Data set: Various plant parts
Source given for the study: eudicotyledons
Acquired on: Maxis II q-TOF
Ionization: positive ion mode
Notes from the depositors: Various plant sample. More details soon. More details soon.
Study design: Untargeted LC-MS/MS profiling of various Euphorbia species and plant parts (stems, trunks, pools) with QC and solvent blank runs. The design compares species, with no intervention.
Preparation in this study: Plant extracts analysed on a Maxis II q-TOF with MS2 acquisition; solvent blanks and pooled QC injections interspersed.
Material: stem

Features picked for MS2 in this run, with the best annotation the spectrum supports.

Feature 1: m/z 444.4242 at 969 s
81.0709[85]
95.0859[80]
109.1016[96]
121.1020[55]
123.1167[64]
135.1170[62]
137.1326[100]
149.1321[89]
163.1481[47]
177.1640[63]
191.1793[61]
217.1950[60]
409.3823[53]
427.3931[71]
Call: The ion is C30H54NO+. Likely class: Prenol lipids. Confidence 1.00.
Assigned peaks: 427.3931 C30H51O+ (loss of NH3) | 409.3823 C30H49+ (loss of H2O + NH3) | 217.1950 C16H25+ | 191.1793 C14H23+ | 177.1640 C13H21+ | 163.1481 C12H19+ | 137.1326 C10H17+ | 135.1170 C10H15+ | 123.1167 C9H15+ | 109.1016 C8H13+ | 95.0859 C7H11+ | 81.0709 C6H9+
Possible structures (probability): 2,3-Oxidosqualene, CC(C)=CCCC(C)=CCCC(C)=CCCC=C(C)CCC=C(C)CCC1OC1(C)C as [M+NH4]+ (26%) | CC(C)=CCCC(C)(O)C1CCC2(C)C1CCC1C3(C)CCC(N)C(C)(C)C3CCC12C as [M+H]+ (4%) | other (70%)

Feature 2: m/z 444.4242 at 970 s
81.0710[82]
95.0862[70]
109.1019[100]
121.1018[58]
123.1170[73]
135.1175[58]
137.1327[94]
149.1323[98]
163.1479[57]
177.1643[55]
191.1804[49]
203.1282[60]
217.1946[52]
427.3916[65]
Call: The ion is C30H54NO+. Likely class: Prenol lipids. Confidence 1.00.
Assigned peaks: 427.3916 C30H51O+ (loss of NH3) | 217.1946 C16H25+ | 191.1804 C14H23+ | 177.1643 C13H21+ | 163.1479 C12H19+ | 137.1327 C10H17+ | 135.1175 C10H15+ | 123.1170 C9H15+ | 109.1019 C8H13+ | 95.0862 C7H11+ | 81.0710 C6H9+
Possible structures (probability): 2,3-Oxidosqualene, CC(C)=CCCC(C)=CCCC(C)=CCCC=C(C)CCC=C(C)CCC1OC1(C)C as [M+NH4]+ (26%) | CC(C)=CCCC(C)(O)C1CCC2(C)C1CCC1C3(C)CCC(N)C(C)(C)C3CCC12C as [M+H]+ (4%) | other (70%)

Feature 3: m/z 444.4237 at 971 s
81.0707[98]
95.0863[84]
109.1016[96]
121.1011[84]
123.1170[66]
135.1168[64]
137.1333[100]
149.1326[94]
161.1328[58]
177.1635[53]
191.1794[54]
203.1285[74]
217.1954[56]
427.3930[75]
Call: The ion is C30H54NO+. Likely class: Prenol lipids. Confidence 1.00.
Assigned peaks: 427.3930 C30H51O+ (loss of NH3) | 217.1954 C16H25+ | 191.1794 C14H23+ | 177.1635 C13H21+ | 161.1328 C12H17+ | 137.1333 C10H17+ | 135.1168 C10H15+ | 123.1170 C9H15+ | 109.1016 C8H13+ | 95.0863 C7H11+ | 81.0707 C6H9+

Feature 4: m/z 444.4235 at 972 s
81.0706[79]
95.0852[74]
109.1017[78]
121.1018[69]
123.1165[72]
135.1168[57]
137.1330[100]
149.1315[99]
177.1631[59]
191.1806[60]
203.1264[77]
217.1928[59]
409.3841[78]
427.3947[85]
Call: The ion is C30H54NO+. Likely class: Prenol lipids. Confidence 1.00.
Assigned peaks: 427.3947 C30H51O+ (loss of NH3) | 409.3841 C30H49+ (loss of H2O + NH3) | 217.1928 C16H25+ | 191.1806 C14H23+ | 177.1631 C13H21+ | 137.1330 C10H17+ | 135.1168 C10H15+ | 123.1165 C9H15+ | 109.1017 C8H13+ | 95.0852 C7H11+ | 81.0706 C6H9+

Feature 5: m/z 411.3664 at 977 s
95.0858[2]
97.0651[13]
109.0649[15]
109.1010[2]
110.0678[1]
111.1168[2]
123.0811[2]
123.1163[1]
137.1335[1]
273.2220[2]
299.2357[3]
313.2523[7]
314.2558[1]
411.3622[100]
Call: C29H47O+; most likely C29H46O as [M+H]+. No structure assigned. Likely class: Steroids and steroid derivatives. Confidence 0.97.
Assigned peaks: 411.3622 precursor | 313.2523 C22H33O+ (loss of C7H14) | 299.2357 C21H31O+ (loss of C8H16) | 273.2220 C19H29O+ (loss of C10H18) | 137.1335 C10H17+ | 123.1163 C9H15+ | 123.0811 C8H11O+ | 111.1168 C8H15+ | 109.1010 C8H13+ | 109.0649 C7H9O+ | 97.0651 C6H9O+ | 95.0858 C7H11+

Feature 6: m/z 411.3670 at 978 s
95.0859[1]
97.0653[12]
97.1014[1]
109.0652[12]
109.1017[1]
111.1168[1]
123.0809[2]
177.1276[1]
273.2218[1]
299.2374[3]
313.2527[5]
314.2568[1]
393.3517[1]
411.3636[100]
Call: C29H47O+; most likely C29H46O as [M+H]+. No structure assigned. Likely class: Steroids and steroid derivatives. Confidence 0.96.
Assigned peaks: 411.3636 precursor | 393.3517 C29H45+ (loss of H2O) | 313.2527 C22H33O+ (loss of C7H14) | 299.2374 C21H31O+ (loss of C8H16) | 273.2218 C19H29O+ (loss of C10H18) | 177.1276 C12H17O+ | 123.0809 C8H11O+ | 111.1168 C8H15+ | 109.1017 C8H13+ | 109.0652 C7H9O+ | 97.1014 C7H13+ | 97.0653 C6H9O+ | 95.0859 C7H11+
Possible structures for C29H46O [M+H]+ (probability): Stigmasta-4,22-dien-3-one, CCC(C=CC(C)C1CCC2C3CCC4=CC(=O)CCC4(C)C3CCC12C)C(C)C (21%) | C=C(CCC(C)C1CCC2C3CCC4=CC(=O)CCC4(C)C3CCC12C)C(C)CC (3%) | other (76%)

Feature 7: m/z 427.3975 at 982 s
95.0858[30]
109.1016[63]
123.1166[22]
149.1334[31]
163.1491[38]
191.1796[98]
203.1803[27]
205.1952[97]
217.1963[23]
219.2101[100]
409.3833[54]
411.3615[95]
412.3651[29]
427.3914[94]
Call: The ion is C30H51O+. Likely class: Prenol lipids. Confidence 1.00.
Assigned peaks: 427.3914 precursor | 411.3615 C29H47O+ (loss of CH4) | 409.3833 C30H49+ (loss of H2O) | 219.2101 C16H27+ | 217.1963 C16H25+ | 205.1952 C15H25+ | 203.1803 C15H23+ | 191.1796 C14H23+ | 163.1491 C12H19+ | 123.1166 C9H15+ | 109.1016 C8H13+ | 95.0858 C7H11+

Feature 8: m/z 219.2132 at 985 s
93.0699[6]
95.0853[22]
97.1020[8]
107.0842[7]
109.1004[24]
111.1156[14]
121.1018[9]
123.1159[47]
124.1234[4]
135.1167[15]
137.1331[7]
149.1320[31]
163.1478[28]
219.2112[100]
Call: The ion is C16H27+. Confidence 1.00.
Assigned peaks: 219.2112 precursor | 163.1478 C12H19+ (loss of C4H8) | 137.1331 C10H17+ (loss of C6H10) | 135.1167 C10H15+ (loss of C6H12) | 123.1159 C9H15+ (loss of C7H12) | 111.1156 C8H15+ (loss of C8H12) | 109.1004 C8H13+ (loss of C8H14) | 107.0842 C8H11+ (loss of C8H16) | 97.1020 C7H13+ (loss of C9H14) | 95.0853 C7H11+ (loss of C9H16) | 93.0699 C7H9+ (loss of C9H18)

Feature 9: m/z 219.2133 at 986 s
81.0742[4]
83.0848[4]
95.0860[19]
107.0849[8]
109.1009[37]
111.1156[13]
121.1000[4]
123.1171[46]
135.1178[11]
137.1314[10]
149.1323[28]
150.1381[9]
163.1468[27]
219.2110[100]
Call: The ion is C16H27+. Confidence 1.00.
Assigned peaks: 219.2110 precursor | 163.1468 C12H19+ (loss of C4H8) | 137.1314 C10H17+ (loss of C6H10) | 135.1178 C10H15+ (loss of C6H12) | 123.1171 C9H15+ (loss of C7H12) | 111.1156 C8H15+ (loss of C8H12) | 109.1009 C8H13+ (loss of C8H14) | 107.0849 C8H11+ (loss of C8H16) | 95.0860 C7H11+ (loss of C9H16) | 83.0848 C6H11+ (loss of C10H16)

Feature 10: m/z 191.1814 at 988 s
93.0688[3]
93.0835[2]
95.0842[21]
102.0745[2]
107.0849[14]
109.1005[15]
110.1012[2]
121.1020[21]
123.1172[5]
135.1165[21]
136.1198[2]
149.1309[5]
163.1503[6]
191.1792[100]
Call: The ion is C14H23+. Confidence 1.00.
Assigned peaks: 191.1792 precursor | 135.1165 C10H15+ (loss of C4H8) | 123.1172 C9H15+ (loss of C5H8) | 109.1005 C8H13+ (loss of C6H10) | 107.0849 C8H11+ (loss of C6H12) | 95.0842 C7H11+ (loss of C7H12) | 93.0688 C7H9+ (loss of C7H14)

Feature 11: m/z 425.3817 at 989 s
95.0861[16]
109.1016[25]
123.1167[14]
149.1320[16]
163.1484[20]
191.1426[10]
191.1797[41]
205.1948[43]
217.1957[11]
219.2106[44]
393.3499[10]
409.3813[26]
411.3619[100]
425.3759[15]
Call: The ion is C30H49O+. Likely class: Prenol lipids. Possibly formed in the source. Confidence 0.99.
Assigned peaks: 425.3759 precursor | 411.3619 C29H47O+ (loss of CH2) | 393.3499 C29H45+ (loss of CH4O) | 219.2106 C16H27+ | 217.1957 C16H25+ | 205.1948 C15H25+ | 191.1797 C14H23+ | 191.1426 C13H19O+ | 163.1484 C12H19+ | 123.1167 C9H15+ | 109.1016 C8H13+ | 95.0861 C7H11+

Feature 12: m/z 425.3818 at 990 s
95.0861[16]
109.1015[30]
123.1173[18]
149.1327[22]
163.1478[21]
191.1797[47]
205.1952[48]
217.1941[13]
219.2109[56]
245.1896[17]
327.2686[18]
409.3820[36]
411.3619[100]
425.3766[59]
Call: The ion is C30H49O+. Likely class: Prenol lipids. Possibly formed in the source. Confidence 0.99.
Assigned peaks: 425.3766 precursor | 411.3619 C29H47O+ (loss of CH2) | 327.2686 C23H35O+ (loss of C7H14) | 245.1896 C17H25O+ (loss of C13H24) | 219.2109 C16H27+ | 217.1941 C16H25+ | 205.1952 C15H25+ | 191.1797 C14H23+ | 163.1478 C12H19+ | 123.1173 C9H15+ | 109.1015 C8H13+ | 95.0861 C7H11+

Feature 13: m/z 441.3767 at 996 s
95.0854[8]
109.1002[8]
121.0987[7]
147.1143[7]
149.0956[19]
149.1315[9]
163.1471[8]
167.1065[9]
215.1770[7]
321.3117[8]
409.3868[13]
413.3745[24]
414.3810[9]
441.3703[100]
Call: The ion is C30H49O2+. Confidence 1.00.
Assigned peaks: 441.3703 precursor | 413.3745 C29H49O+ (loss of CO) | 321.3117 C22H41O+ (loss of C8H8O) | 215.1770 C16H23+ | 167.1065 C10H15O2+ | 163.1471 C12H19+ | 149.0956 C10H13O+ | 109.1002 C8H13+ | 95.0854 C7H11+

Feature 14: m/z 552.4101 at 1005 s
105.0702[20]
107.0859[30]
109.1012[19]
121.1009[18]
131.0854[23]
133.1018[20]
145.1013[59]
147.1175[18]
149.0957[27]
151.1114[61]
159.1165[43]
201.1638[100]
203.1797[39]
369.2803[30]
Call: C35H54NO4+; most likely C35H50O4 as [M+NH4]+. No structure assigned. Confidence 0.94.
Assigned peaks: 369.2803 C25H37O2+ (loss of C10H17NO2) | 203.1797 C15H23+ | 201.1638 C15H21+ | 159.1165 C12H15+ | 151.1114 C10H15O+ | 149.0957 C10H13O+ | 147.1175 C11H15+ | 145.1013 C11H13+ | 133.1018 C10H13+ | 131.0854 C10H11+ | 109.1012 C8H13+ | 107.0859 C8H11+ | 105.0702 C8H9+

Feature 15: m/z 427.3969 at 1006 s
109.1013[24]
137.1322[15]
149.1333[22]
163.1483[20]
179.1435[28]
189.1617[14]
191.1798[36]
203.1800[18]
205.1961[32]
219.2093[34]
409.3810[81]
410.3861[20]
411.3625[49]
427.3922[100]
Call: The ion is C30H51O+. Likely class: Prenol lipids. Confidence 1.00.
Assigned peaks: 427.3922 precursor | 411.3625 C29H47O+ (loss of CH4) | 409.3810 C30H49+ (loss of H2O) | 219.2093 C16H27+ | 205.1961 C15H25+ | 203.1800 C15H23+ | 191.1798 C14H23+ | 189.1617 C14H21+ | 179.1435 C12H19O+ | 163.1483 C12H19+ | 137.1322 C10H17+ | 109.1013 C8H13+

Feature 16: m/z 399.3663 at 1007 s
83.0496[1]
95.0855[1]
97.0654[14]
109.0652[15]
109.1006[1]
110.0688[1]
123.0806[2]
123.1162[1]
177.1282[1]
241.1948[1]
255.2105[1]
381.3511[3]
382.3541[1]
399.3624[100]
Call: C28H47O+; most likely C28H46O as [M+H]+. No structure assigned. Likely class: Steroids and steroid derivatives. Confidence 0.98.
Assigned peaks: 399.3624 precursor | 381.3511 C28H45+ (loss of H2O) | 255.2105 C19H27+ (loss of C9H20O) | 241.1948 C18H25+ (loss of C10H22O) | 177.1282 C12H17O+ | 123.1162 C9H15+ | 123.0806 C8H11O+ | 109.1006 C8H13+ | 109.0652 C7H9O+ | 97.0654 C6H9O+ | 95.0855 C7H11+ | 83.0496 C5H7O+
Possible structures for C28H46O [M+H]+ (probability): campest-4-en-3-one, CC(C)C(C)CCC(C)C1CCC2C3CCC4=CC(=O)CCC4(C)C3CCC12C (30%) | CCC(C)CCCC(C)C1CCC2C3CCC4=CC(=O)CCC4(C)C3CCC12C (10%) | CCC(CCCC1CCC2C3CCC4=CC(=O)CCC4(C)C3CCC12C)C(C)C (4%) | CC(C)CCCC(C)C1CCC2C3C(C)CC4=CC(=O)CCC4(C)C3CCC12C (4%) | CC(C)CCCC(C)C1CCC2C3CC(C)C4=CC(=O)CCC4(C)C3CCC12C (4%) | other (48%)

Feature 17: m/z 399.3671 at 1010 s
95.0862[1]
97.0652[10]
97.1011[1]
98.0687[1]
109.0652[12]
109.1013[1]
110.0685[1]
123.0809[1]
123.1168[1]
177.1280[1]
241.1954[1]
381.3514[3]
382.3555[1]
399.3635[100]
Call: C28H47O+; most likely C28H46O as [M+H]+. No structure assigned. Likely class: Steroids and steroid derivatives. Confidence 0.95.
Assigned peaks: 399.3635 precursor | 381.3514 C28H45+ (loss of H2O) | 241.1954 C18H25+ (loss of C10H22O) | 177.1280 C12H17O+ | 123.1168 C9H15+ | 123.0809 C8H11O+ | 109.1013 C8H13+ | 109.0652 C7H9O+ | 97.1011 C7H13+ | 97.0652 C6H9O+ | 95.0862 C7H11+
Possible structures for C28H46O [M+H]+ (probability): campest-4-en-3-one, CC(C)C(C)CCC(C)C1CCC2C3CCC4=CC(=O)CCC4(C)C3CCC12C (30%) | CCC(C)CCCC(C)C1CCC2C3CCC4=CC(=O)CCC4(C)C3CCC12C (7%) | CCC(CCCC1CCC2C3CCC4=CC(=O)CCC4(C)C3CCC12C)C(C)C (4%) | CC(C)CCCC(C)C1CCC2C3C(C)CC4=CC(=O)CCC4(C)C3CCC12C (3%) | other (56%)

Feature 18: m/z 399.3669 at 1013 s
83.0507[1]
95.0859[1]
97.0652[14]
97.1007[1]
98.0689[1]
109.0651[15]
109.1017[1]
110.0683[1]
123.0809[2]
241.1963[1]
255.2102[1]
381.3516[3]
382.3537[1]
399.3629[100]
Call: C28H47O+; most likely C28H46O as [M+H]+. No structure assigned. Likely class: Steroids and steroid derivatives. Confidence 0.95.
Assigned peaks: 399.3629 precursor | 381.3516 C28H45+ (loss of H2O) | 255.2102 C19H27+ (loss of C9H20O) | 241.1963 C18H25+ (loss of C10H22O) | 123.0809 C8H11O+ | 109.1017 C8H13+ | 109.0651 C7H9O+ | 97.1007 C7H13+ | 97.0652 C6H9O+ | 95.0859 C7H11+ | 83.0507 C5H7O+
Possible structures for C28H46O [M+H]+ (probability): campest-4-en-3-one, CC(C)C(C)CCC(C)C1CCC2C3CCC4=CC(=O)CCC4(C)C3CCC12C (30%) | CCC(C)CCCC(C)C1CCC2C3CCC4=CC(=O)CCC4(C)C3CCC12C (7%) | CCC(CCCC1CCC2C3CCC4=CC(=O)CCC4(C)C3CCC12C)C(C)C (4%) | CC(C)CCCC(C)C1CCC2C3C(C)CC4=CC(=O)CCC4(C)C3CCC12C (3%) | other (56%)

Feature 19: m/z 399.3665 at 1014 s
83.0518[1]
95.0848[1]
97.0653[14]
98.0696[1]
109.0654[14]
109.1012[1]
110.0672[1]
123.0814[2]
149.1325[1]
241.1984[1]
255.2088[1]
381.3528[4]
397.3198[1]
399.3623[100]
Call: C28H47O+; most likely C28H46O as [M+H]+. No structure assigned. Likely class: Steroids and steroid derivatives. Confidence 0.98.
Assigned peaks: 399.3623 precursor | 381.3528 C28H45+ (loss of H2O) | 255.2088 C19H27+ (loss of C9H20O) | 123.0814 C8H11O+ | 109.1012 C8H13+ | 109.0654 C7H9O+ | 97.0653 C6H9O+ | 95.0848 C7H11+
Possible structures for C28H46O [M+H]+ (probability): campest-4-en-3-one, CC(C)C(C)CCC(C)C1CCC2C3CCC4=CC(=O)CCC4(C)C3CCC12C (30%) | CCC(C)CCCC(C)C1CCC2C3CCC4=CC(=O)CCC4(C)C3CCC12C (10%) | CCC(CCCC1CCC2C3CCC4=CC(=O)CCC4(C)C3CCC12C)C(C)C (4%) | CC(C)CCCC(C)C1CCC2C3C(C)CC4=CC(=O)CCC4(C)C3CCC12C (4%) | CC(C)CCCC(C)C1CCC2C3CC(C)C4=CC(=O)CCC4(C)C3CCC12C (4%) | other (48%)

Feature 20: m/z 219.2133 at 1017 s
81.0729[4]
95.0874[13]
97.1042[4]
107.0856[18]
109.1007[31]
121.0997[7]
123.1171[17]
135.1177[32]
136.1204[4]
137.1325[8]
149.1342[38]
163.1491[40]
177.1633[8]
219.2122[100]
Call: The ion is C16H27+. Confidence 1.00.
Assigned peaks: 219.2122 precursor | 177.1633 C13H21+ (loss of C3H6) | 163.1491 C12H19+ (loss of C4H8) | 137.1325 C10H17+ (loss of C6H10) | 135.1177 C10H15+ (loss of C6H12) | 123.1171 C9H15+ (loss of C7H12) | 109.1007 C8H13+ (loss of C8H14) | 107.0856 C8H11+ (loss of C8H16)

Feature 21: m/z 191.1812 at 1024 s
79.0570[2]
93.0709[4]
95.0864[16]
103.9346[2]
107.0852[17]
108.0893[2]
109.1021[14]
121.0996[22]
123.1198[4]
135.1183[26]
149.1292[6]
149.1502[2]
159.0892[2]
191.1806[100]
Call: The ion is C14H23+. Confidence 1.00.
Assigned peaks: 191.1806 precursor | 135.1183 C10H15+ (loss of C4H8) | 109.1021 C8H13+ (loss of C6H10) | 107.0852 C8H11+ (loss of C6H12) | 95.0864 C7H11+ (loss of C7H12) | 93.0709 C7H9+ (loss of C7H14)

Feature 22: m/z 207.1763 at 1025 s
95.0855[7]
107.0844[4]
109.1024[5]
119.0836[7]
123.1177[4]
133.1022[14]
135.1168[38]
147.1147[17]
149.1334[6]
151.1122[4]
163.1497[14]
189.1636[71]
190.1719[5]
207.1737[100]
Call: The ion is C14H23O+. Confidence 1.00.
Assigned peaks: 207.1737 precursor | 189.1636 C14H21+ (loss of H2O) | 163.1497 C12H19+ (loss of C2H4O) | 151.1122 C10H15O+ (loss of C4H8) | 147.1147 C11H15+ (loss of C3H8O) | 135.1168 C10H15+ (loss of C4H8O) | 133.1022 C10H13+ (loss of C4H10O) | 123.1177 C9H15+ (loss of C5H8O) | 119.0836 C9H11+ (loss of C5H12O) | 109.1024 C8H13+ (loss of C6H10O) | 107.0844 C8H11+ (loss of C6H12O) | 95.0855 C7H11+ (loss of C7H12O)

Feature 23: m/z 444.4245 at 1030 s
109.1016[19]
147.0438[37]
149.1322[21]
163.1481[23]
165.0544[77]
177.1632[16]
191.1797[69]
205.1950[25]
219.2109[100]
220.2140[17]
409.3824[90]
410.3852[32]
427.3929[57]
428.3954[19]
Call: C30H54NO+; most likely C30H50O as [M+NH4]+. No structure assigned. Confidence 0.94.
Assigned peaks: 427.3929 C30H51O+ (loss of NH3) | 409.3824 C30H49+ (loss of H2O + NH3) | 219.2109 C16H27+ | 205.1950 C15H25+ | 191.1797 C14H23+ | 177.1632 C13H21+ | 163.1481 C12H19+ | 109.1016 C8H13+

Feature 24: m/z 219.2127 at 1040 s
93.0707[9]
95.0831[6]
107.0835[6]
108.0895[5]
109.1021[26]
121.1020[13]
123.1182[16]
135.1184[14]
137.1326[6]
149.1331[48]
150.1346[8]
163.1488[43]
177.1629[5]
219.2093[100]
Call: The ion is C16H27+. Confidence 1.00.
Assigned peaks: 219.2093 precursor | 177.1629 C13H21+ (loss of C3H6) | 163.1488 C12H19+ (loss of C4H8) | 137.1326 C10H17+ (loss of C6H10) | 135.1184 C10H15+ (loss of C6H12) | 123.1182 C9H15+ (loss of C7H12) | 109.1021 C8H13+ (loss of C8H14) | 107.0835 C8H11+ (loss of C8H16) | 93.0707 C7H9+ (loss of C9H18)

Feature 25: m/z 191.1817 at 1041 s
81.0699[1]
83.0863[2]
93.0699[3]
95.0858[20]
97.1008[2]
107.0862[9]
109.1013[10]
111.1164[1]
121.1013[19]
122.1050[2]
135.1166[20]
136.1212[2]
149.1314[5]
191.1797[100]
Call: The ion is C14H23+. Confidence 1.00.
Assigned peaks: 191.1797 precursor | 135.1166 C10H15+ (loss of C4H8) | 111.1164 C8H15+ (loss of C6H8) | 109.1013 C8H13+ (loss of C6H10) | 107.0862 C8H11+ (loss of C6H12) | 97.1008 C7H13+ (loss of C7H10) | 95.0858 C7H11+ (loss of C7H12) | 93.0699 C7H9+ (loss of C7H14) | 83.0863 C6H11+ (loss of C8H12) | 81.0699 C6H9+ (loss of C8H14)

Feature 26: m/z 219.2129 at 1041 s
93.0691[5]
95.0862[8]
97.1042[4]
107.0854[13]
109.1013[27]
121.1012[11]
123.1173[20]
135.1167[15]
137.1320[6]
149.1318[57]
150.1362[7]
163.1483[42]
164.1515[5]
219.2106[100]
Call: The ion is C16H27+. Confidence 1.00.
Assigned peaks: 219.2106 precursor | 163.1483 C12H19+ (loss of C4H8) | 137.1320 C10H17+ (loss of C6H10) | 135.1167 C10H15+ (loss of C6H12) | 123.1173 C9H15+ (loss of C7H12) | 109.1013 C8H13+ (loss of C8H14) | 107.0854 C8H11+ (loss of C8H16) | 95.0862 C7H11+ (loss of C9H16) | 93.0691 C7H9+ (loss of C9H18)

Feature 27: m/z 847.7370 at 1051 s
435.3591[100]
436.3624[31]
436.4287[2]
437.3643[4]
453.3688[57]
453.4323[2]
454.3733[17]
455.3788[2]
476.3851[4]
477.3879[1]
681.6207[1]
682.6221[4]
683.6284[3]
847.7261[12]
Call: The ion is C58H96NaO2+. Confidence 0.96.
Possible structures for C29H48O [2M+Na]+ (probability): Vitamin D5, C=C1CCC(O)CC1=CC=C1CCCC2(C)C1CCC2C(C)CCC(CC)C(C)C (18%) | other (82%)

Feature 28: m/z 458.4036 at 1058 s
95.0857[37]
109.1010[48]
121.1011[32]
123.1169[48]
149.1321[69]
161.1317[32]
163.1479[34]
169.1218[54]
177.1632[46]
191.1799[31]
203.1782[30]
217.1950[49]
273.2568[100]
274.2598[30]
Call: C30H52NO2+; most likely C30H48O2 as [M+NH4]+. No structure assigned. Likely class: Prenol lipids. Confidence 0.93.
Assigned peaks: 273.2568 C20H33+ (loss of C10H19NO2) | 217.1950 C16H25+ | 203.1782 C15H23+ | 191.1799 C14H23+ | 177.1632 C13H21+ | 169.1218 C10H17O2+ | 163.1479 C12H19+ | 161.1317 C12H17+ | 123.1169 C9H15+ | 109.1010 C8H13+ | 95.0857 C7H11+

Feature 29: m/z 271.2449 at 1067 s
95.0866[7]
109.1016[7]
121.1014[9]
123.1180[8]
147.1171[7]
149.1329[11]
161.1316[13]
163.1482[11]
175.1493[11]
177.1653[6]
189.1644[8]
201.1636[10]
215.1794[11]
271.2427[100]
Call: The ion is C20H31+. Confidence 1.00.
Assigned peaks: 271.2427 precursor | 215.1794 C16H23+ (loss of C4H8) | 201.1636 C15H21+ (loss of C5H10) | 189.1644 C14H21+ (loss of C6H10) | 177.1653 C13H21+ (loss of C7H10) | 175.1493 C13H19+ (loss of C7H12) | 163.1482 C12H19+ (loss of C8H12) | 161.1316 C12H17+ (loss of C8H14) | 147.1171 C11H15+ (loss of C9H16) | 123.1180 C9H15+ (loss of C11H16) | 109.1016 C8H13+ (loss of C12H18) | 95.0866 C7H11+ (loss of C13H20)

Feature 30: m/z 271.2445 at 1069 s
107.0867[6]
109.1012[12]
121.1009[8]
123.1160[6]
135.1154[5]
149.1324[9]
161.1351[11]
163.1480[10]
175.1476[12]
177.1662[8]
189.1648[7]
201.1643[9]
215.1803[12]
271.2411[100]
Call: The ion is C20H31+. Confidence 1.00.
Assigned peaks: 271.2411 precursor | 215.1803 C16H23+ (loss of C4H8) | 201.1643 C15H21+ (loss of C5H10) | 189.1648 C14H21+ (loss of C6H10) | 175.1476 C13H19+ (loss of C7H12) | 163.1480 C12H19+ (loss of C8H12) | 135.1154 C10H15+ (loss of C10H16) | 123.1160 C9H15+ (loss of C11H16) | 109.1012 C8H13+ (loss of C12H18) | 107.0867 C8H11+ (loss of C12H20)
